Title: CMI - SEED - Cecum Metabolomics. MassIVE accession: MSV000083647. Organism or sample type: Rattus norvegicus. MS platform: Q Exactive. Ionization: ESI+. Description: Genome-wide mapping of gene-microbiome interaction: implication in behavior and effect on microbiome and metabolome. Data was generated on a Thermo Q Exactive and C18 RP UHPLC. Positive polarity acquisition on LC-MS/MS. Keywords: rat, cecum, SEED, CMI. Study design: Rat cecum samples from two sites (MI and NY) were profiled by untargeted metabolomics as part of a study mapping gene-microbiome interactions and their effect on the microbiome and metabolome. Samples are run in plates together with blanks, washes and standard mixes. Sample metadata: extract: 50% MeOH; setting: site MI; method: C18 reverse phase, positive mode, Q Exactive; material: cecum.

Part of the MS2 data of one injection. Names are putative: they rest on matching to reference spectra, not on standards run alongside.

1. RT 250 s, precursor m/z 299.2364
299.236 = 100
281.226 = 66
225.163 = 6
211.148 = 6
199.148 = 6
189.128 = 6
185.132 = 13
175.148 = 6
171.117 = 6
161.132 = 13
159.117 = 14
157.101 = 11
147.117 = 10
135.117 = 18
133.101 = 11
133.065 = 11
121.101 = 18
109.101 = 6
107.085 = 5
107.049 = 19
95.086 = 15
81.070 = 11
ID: Composition C21H31O+; not identified further. Class: Steroids and steroid derivatives.
Peak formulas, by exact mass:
  81.070: C6H9+
  95.086: C7H11+
  107.049: C7H7O+
  107.085: C8H11+
  109.101: C8H13+
  121.101: C9H13+
  133.065: C9H9O+
  133.101: C10H13+
  135.117: C10H15+
  147.117: C11H15+
  157.101: C12H13+
  159.117: C12H15+
  161.132: C12H17+
  171.117: C13H15+
  175.148: C13H19+
  185.132: C14H17+
  189.128: C13H17O+
  199.148: C15H19+
  211.148: C16H19+
  225.163: C17H21+
  281.226: C21H29+
  299.236: C21H31O+ precursor

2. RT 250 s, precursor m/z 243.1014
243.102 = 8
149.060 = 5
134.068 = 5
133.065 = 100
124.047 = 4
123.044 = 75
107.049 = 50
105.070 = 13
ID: C15H14O3, seen as [M+H]+. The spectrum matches Equol, Oc1ccc(C2COc3cc(O)ccc3C2)cc1 (MSI level 2). A positional isomer or stereoisomer could give the same spectrum. Compound class: Phenylpropanoids and polyketides / Isoflavonoids.
Peak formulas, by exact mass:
  105.070: C8H9+
  107.049: C7H7O+ hydroxybenzyl
  123.044: C7H7O2+
  133.065: C9H9O+
  149.060: C9H9O2+ from *C1COc2cc(O)ccc2C1
  243.102: C15H15O3+ precursor

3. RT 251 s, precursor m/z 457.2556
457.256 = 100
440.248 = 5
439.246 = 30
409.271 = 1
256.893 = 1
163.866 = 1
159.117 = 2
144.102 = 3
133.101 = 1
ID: Ion C25H38NaO6+, likely [M+Na]+ of C25H38O6; structure open. Class: Prenol lipids.
Peak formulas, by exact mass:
  159.117: C12H15+
  439.246: C25H36NaO5+
  457.256: C25H38NaO6+ precursor

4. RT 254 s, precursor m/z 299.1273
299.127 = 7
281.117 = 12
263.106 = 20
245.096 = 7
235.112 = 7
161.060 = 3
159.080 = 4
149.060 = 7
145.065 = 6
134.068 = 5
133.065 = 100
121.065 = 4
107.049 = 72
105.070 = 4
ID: Putatively Enterolactone (C18H18O4, [M+H]+): O=C1OCC(Cc2cccc(O)c2)C1Cc1cccc(O)c1 A positional isomer or stereoisomer could give the same spectrum. (Lignans, neolignans and related compounds / Furanoid lignans).
Peak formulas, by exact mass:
  105.070: C8H9+
  107.049: C7H7O+ from *Cc1cccc(O)c1
  121.065: C8H9O+
  133.065: C9H9O+
  145.065: C10H9O+
  149.060: C9H9O2+
  159.080: C11H11O+
  161.060: C10H9O2+
  235.112: C17H15O+
  245.096: C18H13O+
  263.106: C18H15O2+
  281.117: C18H17O3+
  299.127: C18H19O4+ precursor

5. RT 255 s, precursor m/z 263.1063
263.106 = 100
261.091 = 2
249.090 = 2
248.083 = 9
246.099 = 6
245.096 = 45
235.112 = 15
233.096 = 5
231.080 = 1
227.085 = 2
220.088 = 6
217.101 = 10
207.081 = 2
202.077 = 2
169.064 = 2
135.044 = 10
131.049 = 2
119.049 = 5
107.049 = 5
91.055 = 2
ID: Composition C18H15O2+; not identified further.
Peak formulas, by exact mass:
  107.049: C7H7O+
  119.049: C8H7O+
  135.044: C8H7O2+
  169.064: C12H9O+
  217.101: C17H13+
  220.088: C16H12O+•
  233.096: C17H13O+
  235.112: C17H15O+
  245.096: C18H13O+
  248.083: C17H12O2+•
  263.106: C18H15O2+ precursor

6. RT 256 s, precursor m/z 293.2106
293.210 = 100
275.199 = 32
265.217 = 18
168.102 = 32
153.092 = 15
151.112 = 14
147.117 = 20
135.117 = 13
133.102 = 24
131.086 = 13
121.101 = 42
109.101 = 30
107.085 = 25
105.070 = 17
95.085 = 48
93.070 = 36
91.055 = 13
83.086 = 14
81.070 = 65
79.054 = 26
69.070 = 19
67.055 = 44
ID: Composition C18H29O3+; not identified further. Class: Fatty Acyls.
Peak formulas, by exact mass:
  67.055: C5H7+
  69.070: C5H9+
  79.054: C6H7+
  81.070: C6H9+
  83.086: C6H11+
  91.055: C7H7+
  93.070: C7H9+
  95.085: C7H11+
  105.070: C8H9+
  107.085: C8H11+
  109.101: C8H13+
  121.101: C9H13+
  131.086: C10H11+
  133.102: C10H13+
  135.117: C10H15+
  147.117: C11H15+
  151.112: C10H15O+
  153.092: C9H13O2+
  265.217: C17H29O2+
  275.199: C18H27O2+
  293.210: C18H29O3+ precursor

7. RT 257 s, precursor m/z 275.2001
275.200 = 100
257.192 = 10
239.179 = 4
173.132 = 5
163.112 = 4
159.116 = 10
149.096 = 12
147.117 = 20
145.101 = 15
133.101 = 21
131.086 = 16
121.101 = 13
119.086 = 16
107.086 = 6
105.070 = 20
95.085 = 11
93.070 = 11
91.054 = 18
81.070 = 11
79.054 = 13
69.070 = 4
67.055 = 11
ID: Composition C18H27O2+; not identified further. Class: Fatty Acyls.
Peak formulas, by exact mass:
  67.055: C5H7+
  69.070: C5H9+
  79.054: C6H7+
  81.070: C6H9+
  91.054: C7H7+
  93.070: C7H9+
  95.085: C7H11+
  105.070: C8H9+
  107.086: C8H11+
  119.086: C9H11+
  121.101: C9H13+
  131.086: C10H11+
  133.101: C10H13+
  145.101: C11H13+
  147.117: C11H15+
  149.096: C10H13O+
  159.116: C12H15+
  163.112: C11H15O+
  173.132: C13H17+
  239.179: C18H23+
  275.200: C18H27O2+ precursor

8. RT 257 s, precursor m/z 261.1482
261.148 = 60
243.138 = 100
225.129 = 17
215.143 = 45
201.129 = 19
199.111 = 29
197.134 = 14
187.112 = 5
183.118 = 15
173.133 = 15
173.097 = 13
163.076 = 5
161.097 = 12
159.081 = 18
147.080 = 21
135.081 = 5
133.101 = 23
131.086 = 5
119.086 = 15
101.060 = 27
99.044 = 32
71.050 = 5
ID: Ion C16H21O3+, likely [M+H]+ of C16H20O3; structure open.
Structure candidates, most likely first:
  CC(O)C=CC1C=CC(=O)C1=CCCCCCC(=O)O as [M+H-H2O]+ (0.07)
  CC=CCC1C=CC(=O)C1=CCC1CCCC(=O)O1 as [M+H]+ (0.05)
  something else (0.88)
Peak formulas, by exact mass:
  71.050: C4H7O+
  99.044: C5H7O2+
  101.060: C5H9O2+
  119.086: C9H11+
  131.086: C10H11+
  133.101: C10H13+
  135.081: C9H11O+
  147.080: C10H11O+
  159.081: C11H11O+
  163.076: C10H11O2+
  173.097: C12H13O+
  173.133: C13H17+
  183.118: C14H15+
  187.112: C13H15O+
  199.111: C14H15O+
  215.143: C15H19O+
  243.138: C16H19O2+
  261.148: C16H21O3+ precursor
